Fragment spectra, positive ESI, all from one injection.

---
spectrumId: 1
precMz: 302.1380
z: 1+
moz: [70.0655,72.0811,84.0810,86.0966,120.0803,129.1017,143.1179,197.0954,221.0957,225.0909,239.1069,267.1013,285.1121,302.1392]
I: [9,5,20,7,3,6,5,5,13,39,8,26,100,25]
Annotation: The ion is C17H20NO4+. tR 2.2 min.
Peak assignments: 197.0954: C14H13O+ | 221.0957: C16H13O+ (loss of CH7NO3) | 225.0909: C15H13O2+ (loss of C2H7NO2) | 239.1069: C16H15O2+ (loss of CH5NO2) | 267.1013: C17H15O3+ (loss of H2O + NH3) | 285.1121: C17H17O4+ (loss of NH3) | 302.1392: precursor

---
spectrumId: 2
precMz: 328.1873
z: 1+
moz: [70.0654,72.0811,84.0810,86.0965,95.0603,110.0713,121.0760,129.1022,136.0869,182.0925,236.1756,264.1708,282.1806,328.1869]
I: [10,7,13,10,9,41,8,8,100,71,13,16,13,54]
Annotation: C15H26N3O5+; most likely C15H25N3O5 as [M+H]+. No structure assigned. Class: Carboxylic acids and derivatives. tR 2.2 min.
Peak assignments: 70.0654: C4H8N+ | 72.0811: C4H10N+ | 84.0810: C5H10N+ | 86.0965: C5H12N+ | 95.0603: C5H7N2+ | 110.0713: C5H8N3+ | 121.0760: C7H9N2+ | 129.1022: C6H13N2O+ | 136.0869: C7H10N3+ | 182.0925: C8H12N3O2+ | 236.1756: C13H22N3O+ (loss of C2H4O4) | 264.1708: C14H22N3O2+ (loss of CH2O2 + H2O) | 282.1806: C14H24N3O3+ (loss of CH2O2) | 328.1869: precursor

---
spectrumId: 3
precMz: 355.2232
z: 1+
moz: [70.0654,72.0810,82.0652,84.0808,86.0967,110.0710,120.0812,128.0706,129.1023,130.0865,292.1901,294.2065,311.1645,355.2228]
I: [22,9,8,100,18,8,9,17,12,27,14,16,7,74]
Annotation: Formula C18H30N2O5 ([M+H]+), rings plus double bonds: 5. No structure assigned. tR 2.2 min.
Peak assignments: 70.0654: C4H8N+ | 72.0810: C4H10N+ | 82.0652: C5H8N+ | 84.0808: C5H10N+ | 86.0967: C5H12N+ | 120.0812: C8H10N+ | 128.0706: C6H10NO2+ | 129.1023: C6H13N2O+ | 130.0865: C6H12NO2+ | 292.1901: C17H26NO3+ (loss of CH5NO2) | 294.2065: C17H28NO3+ (loss of CH3NO2) | 355.2228: precursor

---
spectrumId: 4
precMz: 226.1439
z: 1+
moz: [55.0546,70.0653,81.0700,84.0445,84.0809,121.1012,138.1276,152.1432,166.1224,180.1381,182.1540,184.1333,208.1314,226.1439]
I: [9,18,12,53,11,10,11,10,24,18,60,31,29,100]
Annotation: The ion is C12H20NO3+. tR 2.2 min.
Peak assignments: 55.0546: C4H7+ | 70.0653: C4H8N+ | 81.0700: C6H9+ | 84.0445: C4H6NO+ | 84.0809: C5H10N+ | 138.1276: C9H16N+ (loss of C3H4O3) | 152.1432: C10H18N+ (loss of C2H2O3) | 166.1224: C10H16NO+ (loss of C2H4O2) | 180.1381: C11H18NO+ (loss of CH2O2) | 182.1540: C11H20NO+ (loss of CO2) | 184.1333: C10H18NO2+ (loss of C2H2O) | 226.1439: precursor

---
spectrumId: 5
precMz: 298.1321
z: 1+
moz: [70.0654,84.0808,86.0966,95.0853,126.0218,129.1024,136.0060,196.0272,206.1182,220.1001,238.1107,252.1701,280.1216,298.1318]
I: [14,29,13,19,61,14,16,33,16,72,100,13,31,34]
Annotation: C11H24NO6S+; most likely C11H23NO6S as [M+H]+. No structure assigned. tR 2.2 min.
Peak assignments: 70.0654: C4H8N+ | 84.0808: C5H10N+ | 86.0966: C5H12N+ | 95.0853: C7H11+ | 126.0218: C2H8NO3S+ | 136.0060: C3H6NO3S+ | 196.0272: C5H10NO5S+ | 220.1001: C9H18NO3S+ (loss of C2H6O3) | 238.1107: C9H20NO4S+ (loss of C2H4O2) | 280.1216: C11H22NO5S+ (loss of H2O) | 298.1318: precursor

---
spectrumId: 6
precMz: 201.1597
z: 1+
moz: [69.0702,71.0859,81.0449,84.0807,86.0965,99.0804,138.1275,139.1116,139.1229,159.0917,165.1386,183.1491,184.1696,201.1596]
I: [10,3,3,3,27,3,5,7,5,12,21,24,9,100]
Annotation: C10H21N2O2+; most likely C10H20N2O2 as [M+H]+. No structure assigned. tR 2.3 min.
Peak assignments: 69.0702: C5H9+ | 71.0859: C5H11+ | 81.0449: C4H5N2+ | 84.0807: C5H10N+ | 86.0965: C5H12N+ | 99.0804: C6H11O+ | 138.1275: C9H16N+ (loss of CH5NO2) | 139.1116: C9H15O+ (loss of CH6N2O) | 139.1229: C8H15N2+ (loss of C2H6O2) | 165.1386: C10H17N2+ (loss of 2 H2O) | 183.1491: C10H19N2O+ (loss of H2O) | 201.1596: precursor

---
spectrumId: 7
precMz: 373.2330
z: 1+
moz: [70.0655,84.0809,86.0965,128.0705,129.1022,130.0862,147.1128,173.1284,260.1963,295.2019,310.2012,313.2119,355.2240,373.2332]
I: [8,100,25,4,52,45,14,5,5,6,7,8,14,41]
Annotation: Best formula C18H32N2O6 as [M+H]+; not identified further. tR 2.3 min.
Peak assignments: 70.0655: C4H8N+ | 84.0809: C5H10N+ | 86.0965: C5H12N+ | 128.0705: C6H10NO2+ | 129.1022: C6H13N2O+ | 130.0862: C6H12NO2+ | 147.1128: C6H15N2O2+ | 173.1284: C8H17N2O2+ | 295.2019: C16H27N2O3+ (loss of C2H6O3) | 310.2012: C17H28NO4+ (loss of CH5NO2) | 313.2119: C16H29N2O4+ (loss of C2H4O2) | 373.2332: precursor

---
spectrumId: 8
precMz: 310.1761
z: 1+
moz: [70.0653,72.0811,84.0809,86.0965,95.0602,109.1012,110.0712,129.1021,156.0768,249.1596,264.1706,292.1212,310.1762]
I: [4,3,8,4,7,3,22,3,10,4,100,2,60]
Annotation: Level 3: related to the [M+H]+ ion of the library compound, CCCCCCCCC(=O)NC(Cc1c[nH]cn1)C(=O)O, with +O -H2 (+13.9793 Da). That gives C15H23N3O4 ([M+H]+). Reads as CH2 oxidized to a carbonyl. Treat the relationship as a lead only. tR 2.3 min.
Peak assignments: 70.0653: C4H8N+ | 72.0811: C4H10N+ | 84.0809: C5H10N+ | 86.0965: C5H12N+ | 95.0602: C5H7N2+ | 110.0712: C5H8N3+ | 129.1021: C6H13N2O+ | 156.0768: C6H10N3O2+ | 249.1596: C14H21N2O2+ (loss of CH3NO2) | 264.1706: C14H22N3O2+ (loss of CH2O2) | 310.1762: precursor

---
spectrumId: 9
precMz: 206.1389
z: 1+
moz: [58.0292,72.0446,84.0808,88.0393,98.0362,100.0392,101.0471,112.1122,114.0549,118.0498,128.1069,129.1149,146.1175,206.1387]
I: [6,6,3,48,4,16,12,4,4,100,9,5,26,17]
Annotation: The ion is C9H20NO4+. tR 2.3 min.
Peak assignments: 58.0292: C2H4NO+ | 72.0446: C3H6NO+ | 88.0393: C3H6NO2+ | 100.0392: C4H6NO2+ | 118.0498: C4H8NO3+ (loss of C5H12O) | 128.1069: C7H14NO+ (loss of C2H6O3) | 146.1175: C7H16NO2+ (loss of C2H4O2) | 206.1387: precursor

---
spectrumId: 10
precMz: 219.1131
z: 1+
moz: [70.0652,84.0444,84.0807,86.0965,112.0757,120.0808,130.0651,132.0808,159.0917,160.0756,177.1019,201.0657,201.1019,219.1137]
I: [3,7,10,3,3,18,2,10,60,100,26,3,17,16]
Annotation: C12H15N2O2+; most likely C12H14N2O2 as [M+H]+. No structure assigned. Class: Indoles and derivatives. tR 2.3 min.
Ranked candidates for C12H14N2O2 [M+H]+: N-Acetylserotonin, CC(=O)NCCc1c[nH]c2ccc(O)cc12 (0.11) | 3a-acetoxyl-1,2,3,3a,8,8a-hexahydropyrrolo-[2,3-b]indol, CC(=O)OC12CCNC1Nc1ccccc12 (0.03) | other (0.86)
Peak assignments: 84.0444: C4H6NO+ | 84.0807: C5H10N+ | 120.0808: C8H10N+ (loss of C4H5NO2) | 132.0808: C9H10N+ (loss of C3H5NO2) | 159.0917: C10H11N2+ (loss of C2H4O2) | 160.0756: C10H10NO+ (loss of C2H5NO) | 177.1019: C10H13N2O+ (loss of C2H2O) | 201.1019: C12H13N2O+ (loss of H2O) | 219.1137: precursor

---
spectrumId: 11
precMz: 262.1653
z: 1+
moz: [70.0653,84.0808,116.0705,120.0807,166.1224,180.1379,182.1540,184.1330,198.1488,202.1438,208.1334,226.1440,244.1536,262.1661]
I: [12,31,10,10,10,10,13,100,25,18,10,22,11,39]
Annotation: The ion is C12H24NO5+. tR 2.3 min.
Peak assignments: 70.0653: C4H8N+ | 84.0808: C5H10N+ | 116.0705: C5H10NO2+ | 120.0807: C8H10N+ | 166.1224: C10H16NO+ (loss of C2H8O4) | 180.1379: C11H18NO+ (loss of CH6O4) | 182.1540: C11H20NO+ (loss of CH4O4) | 184.1330: C10H18NO2+ (loss of C2H6O3) | 198.1488: C11H20NO2+ (loss of CH2O2 + H2O) | 202.1438: C10H20NO3+ (loss of C2H4O2) | 208.1334: C12H18NO2+ (loss of 3 H2O) | 226.1440: C12H20NO3+ (loss of 2 H2O) | 244.1536: C12H22NO4+ (loss of H2O) | 262.1661: precursor

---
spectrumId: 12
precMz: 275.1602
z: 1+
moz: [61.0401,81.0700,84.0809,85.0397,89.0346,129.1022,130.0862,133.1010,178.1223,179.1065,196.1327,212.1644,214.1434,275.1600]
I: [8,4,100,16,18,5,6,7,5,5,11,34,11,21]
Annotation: C12H23N2O5+; most likely C12H22N2O5 as [M+H]+. No structure assigned. tR 2.4 min.
Peak assignments: 81.0700: C6H9+ | 84.0809: C5H10N+ | 85.0397: C3H5N2O+ | 89.0346: C2H5N2O2+ | 129.1022: C6H13N2O+ | 130.0862: C6H12NO2+ | 178.1223: C11H16NO+ (loss of CH7NO4) | 179.1065: C11H15O2+ (loss of CH8N2O3) | 196.1327: C11H18NO2+ (loss of CH5NO3) | 214.1434: C11H20NO3+ (loss of CH3NO2) | 275.1600: precursor

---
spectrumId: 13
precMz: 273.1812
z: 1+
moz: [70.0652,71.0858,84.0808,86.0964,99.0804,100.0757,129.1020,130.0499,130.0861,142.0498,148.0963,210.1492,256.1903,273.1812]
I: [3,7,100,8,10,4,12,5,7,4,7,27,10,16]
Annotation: C13H25N2O4+; most likely C13H24N2O4 as [M+H]+. No structure assigned. Class: Carboxylic acids and derivatives. tR 2.4 min.
Ranked candidates for C13H24N2O4 [M+H]+: CCCCCC(=O)C(=O)NC(CCCCN)C(=O)O (in silico) (0.15) | other (0.85)
Peak assignments: 71.0858: C5H11+ | 84.0808: C5H10N+ | 86.0964: C5H12N+ | 99.0804: C6H11O+ | 129.1020: C6H13N2O+ | 130.0499: C5H8NO3+ | 130.0861: C6H12NO2+ | 148.0963: C6H14NO3+ | 210.1492: C12H20NO2+ (loss of CH5NO2) | 273.1812: precursor

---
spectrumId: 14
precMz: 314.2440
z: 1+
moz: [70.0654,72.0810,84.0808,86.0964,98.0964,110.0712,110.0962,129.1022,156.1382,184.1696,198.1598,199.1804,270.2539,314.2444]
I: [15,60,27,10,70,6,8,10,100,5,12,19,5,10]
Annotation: Ion formula probably C16H32N3O3+. tR 2.4 min.
Peak assignments: 70.0654: C4H8N+ | 72.0810: C4H10N+ | 84.0808: C5H10N+ | 86.0964: C5H12N+ | 98.0964: C6H12N+ | 110.0712: C5H8N3+ | 110.0962: C7H12N+ | 129.1022: C6H13N2O+ | 156.1382: C9H18NO+ | 184.1696: C11H22NO+ | 198.1598: C10H20N3O+ | 199.1804: C11H23N2O+ | 270.2539: C15H32N3O+ (loss of CO2) | 314.2444: precursor

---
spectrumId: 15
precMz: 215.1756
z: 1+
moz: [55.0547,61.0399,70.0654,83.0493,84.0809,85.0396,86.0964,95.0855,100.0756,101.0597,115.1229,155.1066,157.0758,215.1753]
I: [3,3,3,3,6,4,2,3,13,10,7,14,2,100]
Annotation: Ion formula probably C11H23N2O2+. tR 2.4 min.
Peak assignments: 55.0547: C4H7+ | 70.0654: C4H8N+ | 83.0493: C5H7O+ | 84.0809: C5H10N+ | 85.0396: C3H5N2O+ | 86.0964: C5H12N+ | 95.0855: C7H11+ | 100.0756: C5H10NO+ | 101.0597: C5H9O2+ | 115.1229: C6H15N2+ | 155.1066: C9H15O2+ (loss of C2H8N2) | 215.1753: precursor

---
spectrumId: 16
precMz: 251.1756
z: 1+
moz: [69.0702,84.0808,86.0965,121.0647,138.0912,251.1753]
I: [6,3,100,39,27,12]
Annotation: C14H23N2O2+; most likely C14H22N2O2 as [M+H]+. No structure assigned. Class: Carboxylic acids and derivatives. tR 2.4 min.
Peak assignments: 69.0702: C5H9+ | 86.0965: C5H12N+ | 121.0647: C8H9O+ | 138.0912: C8H12NO+ | 251.1753: precursor

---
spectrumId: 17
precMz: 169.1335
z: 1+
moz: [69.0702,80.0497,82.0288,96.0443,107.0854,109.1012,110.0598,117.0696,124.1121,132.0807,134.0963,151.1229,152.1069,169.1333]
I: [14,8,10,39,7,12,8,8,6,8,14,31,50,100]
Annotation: The ion is C9H17N2O+. tR 2.4 min.
Peak assignments: 69.0702: C5H9+ | 80.0497: C5H6N+ (loss of C4H11NO) | 82.0288: C4H4NO+ (loss of C5H13N) | 96.0443: C5H6NO+ (loss of C4H11N) | 107.0854: C8H11+ (loss of CH6N2O) | 109.1012: C8H13+ (loss of CH4N2O) | 110.0598: C6H8NO+ (loss of C3H9N) | 124.1121: C8H14N+ (loss of CH3NO) | 134.0963: C9H12N+ (loss of H2O + NH3) | 151.1229: C9H15N2+ (loss of H2O) | 152.1069: C9H14NO+ (loss of NH3) | 169.1333: precursor

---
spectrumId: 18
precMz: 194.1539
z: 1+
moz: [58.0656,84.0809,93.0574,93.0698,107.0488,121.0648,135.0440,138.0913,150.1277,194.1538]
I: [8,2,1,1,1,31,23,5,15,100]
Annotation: C12H20NO+; most likely C12H19NO as [M+H]+. No structure assigned. tR 2.4 min.
Ranked candidates for C12H19NO [M+H]+: 4-[2-(butan-2-ylamino)ethyl]phenol, CCC(C)NCCc1ccc(O)cc1 (0.18) | other (0.82)
Peak assignments: 58.0656: C3H8N+ | 84.0809: C5H10N+ | 107.0488: C7H7O+ (loss of C5H13N) | 121.0648: C8H9O+ (loss of C4H11N) | 138.0913: C8H12NO+ (loss of C4H8) | 150.1277: C10H16N+ (loss of C2H4O) | 194.1538: precursor

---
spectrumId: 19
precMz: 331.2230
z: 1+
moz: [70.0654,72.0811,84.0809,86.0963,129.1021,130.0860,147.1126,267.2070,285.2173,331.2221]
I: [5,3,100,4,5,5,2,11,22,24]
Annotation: C16H31N2O5+; most likely C16H30N2O5 as [M+H]+. No structure assigned. Class: Carboxylic acids and derivatives. tR 2.4 min.
Ranked candidates for C16H30N2O5 [M+H]+: NC(CCCCNC(=O)CCCCCCCCC(=O)O)C(=O)O (in silico) (0.12) | NCCCCC(NC(=O)CCCCCCCCC(=O)O)C(=O)O (in silico) (0.07) | other (0.81)
Peak assignments: 70.0654: C4H8N+ | 84.0809: C5H10N+ | 129.1021: C6H13N2O+ | 130.0860: C6H12NO2+ | 267.2070: C15H27N2O2+ (loss of CH2O2 + H2O) | 285.2173: C15H29N2O3+ (loss of CH2O2) | 331.2221: precursor

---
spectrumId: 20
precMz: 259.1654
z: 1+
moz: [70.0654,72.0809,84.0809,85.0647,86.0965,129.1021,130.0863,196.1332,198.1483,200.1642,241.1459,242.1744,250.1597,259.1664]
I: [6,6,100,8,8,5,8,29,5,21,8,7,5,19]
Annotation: C12H23N2O4+; most likely C12H22N2O4 as [M+H]+. No structure assigned. tR 2.4 min.
Peak assignments: 70.0654: C4H8N+ | 72.0809: C4H10N+ | 84.0809: C5H10N+ | 85.0647: C5H9O+ | 86.0965: C5H12N+ | 129.1021: C6H13N2O+ | 130.0863: C6H12NO2+ | 196.1332: C11H18NO2+ (loss of CH5NO2) | 198.1483: C11H20NO2+ (loss of CH3NO2) | 200.1642: C11H22NO2+ (loss of CHNO2) | 259.1664: precursor

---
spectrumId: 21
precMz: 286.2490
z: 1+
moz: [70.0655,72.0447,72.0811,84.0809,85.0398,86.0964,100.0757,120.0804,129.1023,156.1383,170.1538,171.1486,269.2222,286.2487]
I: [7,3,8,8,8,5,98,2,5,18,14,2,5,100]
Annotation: C15H32N3O2+; most likely C15H31N3O2 as [M+H]+. No structure assigned. tR 2.4 min.
Ranked candidates for C15H31N3O2 [M+H]+: CCCCCC(=O)NCCCCNCCCNC(C)=O (in silico) (0.13) | CC(=O)NCCCNCCCCNC(=O)C(C)C(C)C (in silico) (0.10) | other (0.77)
Peak assignments: 70.0655: C4H8N+ | 72.0811: C4H10N+ | 84.0809: C5H10N+ | 85.0398: C3H5N2O+ | 86.0964: C5H12N+ | 100.0757: C5H10NO+ | 129.1023: C6H13N2O+ | 156.1383: C9H18NO+ | 170.1538: C10H20NO+ | 269.2222: C15H29N2O2+ (loss of NH3) | 286.2487: precursor

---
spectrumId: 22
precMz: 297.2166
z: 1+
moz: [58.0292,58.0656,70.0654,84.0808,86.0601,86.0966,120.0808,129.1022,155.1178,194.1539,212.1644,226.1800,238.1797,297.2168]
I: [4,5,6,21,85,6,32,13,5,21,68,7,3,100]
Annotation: Ion formula probably C16H29N2O3+. tR 2.5 min.
Peak assignments: 58.0292: C2H4NO+ | 58.0656: C3H8N+ | 70.0654: C4H8N+ | 84.0808: C5H10N+ | 86.0601: C4H8NO+ | 86.0966: C5H12N+ | 120.0808: C8H10N+ | 129.1022: C6H13N2O+ | 155.1178: C8H15N2O+ | 194.1539: C12H20NO+ | 212.1644: C12H22NO2+ (loss of C4H7NO) | 226.1800: C13H24NO2+ (loss of C3H5NO) | 238.1797: C14H24NO2+ (loss of C2H5NO) | 297.2168: precursor

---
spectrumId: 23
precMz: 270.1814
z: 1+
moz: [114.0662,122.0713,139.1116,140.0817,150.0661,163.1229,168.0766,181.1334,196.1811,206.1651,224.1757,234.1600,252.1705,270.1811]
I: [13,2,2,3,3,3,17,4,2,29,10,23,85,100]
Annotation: C13H24N3O3+; most likely C13H23N3O3 as [M+H]+. No structure assigned. tR 2.5 min.
Peak assignments: 114.0662: C4H8N3O+ | 168.0766: C7H10N3O2+ | 181.1334: C10H17N2O+ (loss of C3H7NO2) | 206.1651: C12H20N3+ (loss of CH2O2 + H2O) | 224.1757: C12H22N3O+ (loss of CH2O2) | 234.1600: C13H20N3O+ (loss of 2 H2O) | 252.1705: C13H22N3O2+ (loss of H2O) | 270.1811: precursor

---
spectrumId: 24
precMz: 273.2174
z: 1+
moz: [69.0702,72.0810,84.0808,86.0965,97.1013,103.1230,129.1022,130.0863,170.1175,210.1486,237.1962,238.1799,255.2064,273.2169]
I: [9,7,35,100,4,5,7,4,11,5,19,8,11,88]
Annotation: C14H29N2O3+; most likely C14H28N2O3 as [M+H]+. No structure assigned. tR 2.5 min.
Ranked candidates for C14H28N2O3 [M+H]+: NCCCCCNC(=O)CCCCCCCC(=O)O (in silico) (0.20) | other (0.80)
Peak assignments: 69.0702: C5H9+ | 72.0810: C4H10N+ | 84.0808: C5H10N+ | 86.0965: C5H12N+ | 103.1230: C5H15N2+ | 129.1022: C6H13N2O+ | 130.0863: C6H12NO2+ | 170.1175: C9H16NO2+ | 210.1486: C12H20NO2+ (loss of C2H9NO) | 237.1962: C14H25N2O+ (loss of 2 H2O) | 238.1799: C14H24NO2+ (loss of H2O + NH3) | 255.2064: C14H27N2O2+ (loss of H2O) | 273.2169: precursor

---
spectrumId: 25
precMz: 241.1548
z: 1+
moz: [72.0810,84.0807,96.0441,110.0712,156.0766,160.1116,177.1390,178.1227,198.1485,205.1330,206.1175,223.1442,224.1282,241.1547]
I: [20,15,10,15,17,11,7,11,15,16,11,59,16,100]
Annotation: The ion is C12H21N2O3+. tR 2.5 min.
Peak assignments: 72.0810: C4H10N+ | 84.0807: C5H10N+ | 96.0441: C5H6NO+ | 160.1116: C11H14N+ (loss of CH7NO3) | 177.1390: C11H17N2+ (loss of CH2O2 + H2O) | 178.1227: C11H16NO+ (loss of CH5NO2) | 198.1485: C11H20NO2+ (loss of HNCO) | 205.1330: C12H17N2O+ (loss of 2 H2O) | 206.1175: C12H16NO2+ (loss of H2O + NH3) | 223.1442: C12H19N2O2+ (loss of H2O) | 224.1282: C12H18NO3+ (loss of NH3) | 241.1547: precursor

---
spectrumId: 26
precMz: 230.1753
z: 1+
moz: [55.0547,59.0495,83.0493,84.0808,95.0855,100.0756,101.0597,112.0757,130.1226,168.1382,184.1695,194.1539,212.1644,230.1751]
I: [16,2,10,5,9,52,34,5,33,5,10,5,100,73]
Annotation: The ion is C12H24NO3+. tR 2.5 min.
Peak assignments: 55.0547: C4H7+ | 83.0493: C5H7O+ | 84.0808: C5H10N+ | 95.0855: C7H11+ | 100.0756: C5H10NO+ | 101.0597: C5H9O2+ | 112.0757: C6H10NO+ | 130.1226: C7H16NO+ | 168.1382: C10H18NO+ (loss of C2H6O2) | 184.1695: C11H22NO+ (loss of CH2O2) | 194.1539: C12H20NO+ (loss of 2 H2O) | 212.1644: C12H22NO2+ (loss of H2O) | 230.1751: precursor

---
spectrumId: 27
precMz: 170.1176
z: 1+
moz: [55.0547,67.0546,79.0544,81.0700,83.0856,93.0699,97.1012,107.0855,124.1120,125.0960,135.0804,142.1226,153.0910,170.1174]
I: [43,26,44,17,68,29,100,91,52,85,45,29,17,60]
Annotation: Level 3: related to the [M+H-H2O]+ ion of Azelaic acid, O=C(O)CCCCCCCC(=O)O, with +HN -O (-0.9840 Da). That gives C9H16NO2+. The scaffold is a hypothesis. tR 2.5 min.
Peak assignments: 55.0547: C4H7+ | 67.0546: C5H7+ | 79.0544: C6H7+ (loss of C3H9NO2) | 81.0700: C6H9+ (loss of C3H7NO2) | 83.0856: C6H11+ (loss of C3H5NO2) | 93.0699: C7H9+ (loss of C2H7NO2) | 97.1012: C7H13+ (loss of C2H3NO2) | 107.0855: C8H11+ (loss of CH5NO2) | 124.1120: C8H14N+ (loss of CH2O2) | 125.0960: C8H13O+ (loss of CH3NO) | 135.0804: C9H11O+ (loss of H2O + NH3) | 170.1174: precursor

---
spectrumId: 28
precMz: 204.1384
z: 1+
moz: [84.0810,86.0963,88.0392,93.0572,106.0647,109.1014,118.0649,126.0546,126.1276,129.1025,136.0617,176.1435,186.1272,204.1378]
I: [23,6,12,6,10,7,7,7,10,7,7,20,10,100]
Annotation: The ion is C13H18NO+. tR 2.6 min.
Ranked candidates for C13H19NO2 [M+H-H2O]+: 8-pyridin-2-yloctanoic acid, O=C(O)CCCCCCCc1ccccn1 (0.41) | other (0.59)
Peak assignments: 84.0810: C5H10N+ | 86.0963: C5H12N+ | 93.0572: C6H7N+• | 106.0647: C7H8N+ (loss of C6H10O) | 109.1014: C8H13+ (loss of C5H5NO) | 118.0649: C8H8N+ (loss of C5H10O) | 176.1435: C12H18N+ (loss of CO) | 186.1272: C13H16N+ (loss of H2O) | 204.1378: precursor

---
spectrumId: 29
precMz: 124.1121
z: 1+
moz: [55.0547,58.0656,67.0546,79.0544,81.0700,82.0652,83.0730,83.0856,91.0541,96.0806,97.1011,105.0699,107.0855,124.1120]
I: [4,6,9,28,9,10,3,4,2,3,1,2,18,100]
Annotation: The ion is C8H14N+. tR 2.6 min.
Peak assignments: 55.0547: C4H7+ (loss of C4H7N) | 58.0656: C3H8N+ (loss of C5H6) | 67.0546: C5H7+ (loss of C3H7N) | 79.0544: C6H7+ (loss of C2H7N) | 81.0700: C6H9+ (loss of C2H5N) | 82.0652: C5H8N+ (loss of C3H6) | 83.0856: C6H11+ (loss of C2H3N) | 96.0806: C6H10N+ (loss of C2H4) | 97.1011: C7H13+ (loss of HCN) | 107.0855: C8H11+ (loss of NH3) | 124.1120: precursor

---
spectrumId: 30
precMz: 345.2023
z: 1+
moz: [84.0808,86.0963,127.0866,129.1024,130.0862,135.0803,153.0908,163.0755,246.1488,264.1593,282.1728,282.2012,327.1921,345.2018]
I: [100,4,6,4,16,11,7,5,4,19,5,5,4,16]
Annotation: C16H29N2O6+; most likely C16H28N2O6 as [M+H]+. No structure assigned. tR 2.6 min.
Peak assignments: 84.0808: C5H10N+ | 86.0963: C5H12N+ | 127.0866: C6H11N2O+ | 129.1024: C6H13N2O+ | 130.0862: C6H12NO2+ | 135.0803: C9H11O+ | 153.0908: C9H13O2+ | 163.0755: C10H11O2+ | 264.1593: C15H22NO3+ (loss of CH7NO3) | 327.1921: C16H27N2O5+ (loss of H2O) | 345.2018: precursor

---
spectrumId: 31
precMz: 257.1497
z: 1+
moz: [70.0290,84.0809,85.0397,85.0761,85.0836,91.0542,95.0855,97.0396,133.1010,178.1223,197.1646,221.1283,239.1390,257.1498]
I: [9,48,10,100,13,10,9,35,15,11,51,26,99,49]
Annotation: Ion formula probably C12H21N2O4+. tR 2.6 min.
Ranked candidates for C12H20N2O4 [M+H]+: O=C(O)CCCCCCC1OCC2NC(=O)NC21 (0.19) | other (0.81)
Peak assignments: 70.0290: C3H4NO+ | 84.0809: C5H10N+ | 85.0397: C3H5N2O+ | 85.0761: C4H9N2+ | 91.0542: C7H7+ | 95.0855: C7H11+ | 97.0396: C4H5N2O+ | 178.1223: C11H16NO+ (loss of CH5NO3) | 221.1283: C12H17N2O2+ (loss of 2 H2O) | 239.1390: C12H19N2O3+ (loss of H2O) | 257.1498: precursor

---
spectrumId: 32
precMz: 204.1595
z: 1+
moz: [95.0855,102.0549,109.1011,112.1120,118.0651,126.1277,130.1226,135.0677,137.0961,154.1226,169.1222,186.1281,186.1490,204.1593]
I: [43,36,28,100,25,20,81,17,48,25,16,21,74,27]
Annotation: The ion is C10H22NO3+. tR 2.7 min.
Peak assignments: 95.0855: C7H11+ | 102.0549: C4H8NO2+ | 109.1011: C8H13+ (loss of C2H9NO3) | 112.1120: C7H14N+ (loss of C3H8O3) | 126.1277: C8H16N+ (loss of C2H6O3) | 130.1226: C7H16NO+ (loss of C3H6O2) | 137.0961: C9H13O+ (loss of CH9NO2) | 154.1226: C9H16NO+ (loss of CH6O2) | 169.1222: C10H17O2+ (loss of H2O + NH3) | 186.1490: C10H20NO2+ (loss of H2O) | 204.1593: precursor

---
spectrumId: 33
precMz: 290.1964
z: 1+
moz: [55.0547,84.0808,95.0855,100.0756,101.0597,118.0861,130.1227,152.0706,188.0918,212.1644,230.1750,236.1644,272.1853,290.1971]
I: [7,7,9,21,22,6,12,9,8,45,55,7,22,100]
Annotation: C14H28NO5+; most likely C14H27NO5 as [M+H]+. No structure assigned. tR 2.7 min.
Peak assignments: 55.0547: C4H7+ | 84.0808: C5H10N+ | 95.0855: C7H11+ | 100.0756: C5H10NO+ | 101.0597: C5H9O2+ | 118.0861: C5H12NO2+ | 130.1227: C7H16NO+ | 152.0706: C8H10NO2+ | 188.0918: C8H14NO4+ | 212.1644: C12H22NO2+ (loss of C2H6O3) | 230.1750: C12H24NO3+ (loss of C2H4O2) | 236.1644: C14H22NO2+ (loss of 3 H2O) | 272.1853: C14H26NO4+ (loss of H2O) | 290.1971: precursor

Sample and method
Source given for the study: environmental samples
MS platform: Q Exactive
Preparation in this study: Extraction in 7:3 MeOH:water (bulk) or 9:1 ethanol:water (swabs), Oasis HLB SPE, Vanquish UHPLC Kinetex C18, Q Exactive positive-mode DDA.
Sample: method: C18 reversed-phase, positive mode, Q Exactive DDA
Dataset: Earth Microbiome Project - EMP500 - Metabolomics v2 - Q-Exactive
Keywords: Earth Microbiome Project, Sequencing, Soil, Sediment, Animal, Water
